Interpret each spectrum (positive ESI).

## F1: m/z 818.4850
818.4863 (100, precursor), 450.2205 (19), 369.2746 (9), 327.2645 (69, C18H35N2O3+), 278.1349 (41), 260.1243 (23), 232.1293 (10), 214.2160 (4, C13H28NO+), 191.1026 (24), 173.0918 (8, C7H13N2O3+), 145.0966 (19, C6H13N2O2+), 131.0812 (45, C5H11N2O2+), 114.0546 (23, C5H8NO2+), 86.0599 (21, C4H8NO+)
Call: Ion C37H68N7O13+, likely [M+H]+ of C37H67N7O13; structure open. Eluted at 10.7 min.
Chance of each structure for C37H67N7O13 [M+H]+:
  CC(=O)N(O)CCCC(NC(=O)C(CO)NC(=O)C(CCCN(O)C(C)=O)NC(=O)C(CCCN(O)C(C)=O)NC(=O)CCCCCCCCCC(C)C)C(=O)O (in silico): 0.11
  CCCCCCCCCCCCC(=O)NC(CCCN(O)C(C)=O)C(=O)NC(CCCN(O)C(C)=O)C(=O)NC(CO)C(=O)NC(CCCN(O)C(C)=O)C(=O)O (in silico): 0.06
  CCC(C)CCCCCCCCC(=O)NC(CCCN(O)C(C)=O)C(=O)NC(CCCN(O)C(C)=O)C(=O)NC(CO)C(=O)NC(CCCN(O)C(C)=O)C(=O)O (in silico): 0.03
  none of these: 0.80

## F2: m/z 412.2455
412.2456 (21, precursor), 394.2346 (12, C18H37NO6P+ (H2O lost)), 351.1933 (7, C16H32O6P+ (C2H7NO lost)), 271.2267 (100, C16H31O3+ (C2H8NO4P lost)), 240.2328 (13, C15H30NO+ (C3H9O6P lost)), 155.0099 (4), 131.0813 (5), 123.1171 (4, C9H15+), 98.9837 (4), 95.0854 (6, C7H11+), 81.0695 (4, C6H9+)
Call: Lipid: LPE 13:0 (C18H38NO7P, [M+H]+). Eluted at 10.7 min.

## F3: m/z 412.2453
412.2460 (20, precursor), 394.2358 (12, C18H37NO6P+ (H2O lost)), 271.2269 (100, C16H31O3+ (C2H8NO4P lost)), 240.2328 (12, C15H30NO+ (C3H9O6P lost)), 155.0105 (3), 123.1167 (3), 109.1010 (4, C8H13+), 86.0597 (5, C4H8NO+), 71.0848 (3)
Call: Level 3: LPE 13:0 | C18H38NO7P | [M+H]+. Eluted at 10.8 min.

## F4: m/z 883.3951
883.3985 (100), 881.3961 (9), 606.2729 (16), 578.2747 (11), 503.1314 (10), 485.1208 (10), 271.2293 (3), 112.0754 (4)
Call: Unknown. Eluted at 10.8 min.

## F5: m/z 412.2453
412.2458 (19, precursor), 394.2355 (11, C18H37NO6P+ (H2O lost)), 271.2271 (100, C16H31O3+ (C2H8NO4P lost)), 240.2326 (13, C15H30NO+ (C3H9O6P lost)), 197.1893 (3), 155.0107 (3), 131.0809 (3), 109.1012 (4), 95.0856 (6, C7H11+), 85.1013 (4), 71.0853 (3)
Call: [M+H]+ of LPE 13:0, C18H38NO7P (rule-based lipid annotation). Eluted at 10.8 min.

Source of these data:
Organism or sample type: Vibrio
MS platform: impact II
Run details: extract: Lyophilized; medium: agar; strain: MCA25
Title: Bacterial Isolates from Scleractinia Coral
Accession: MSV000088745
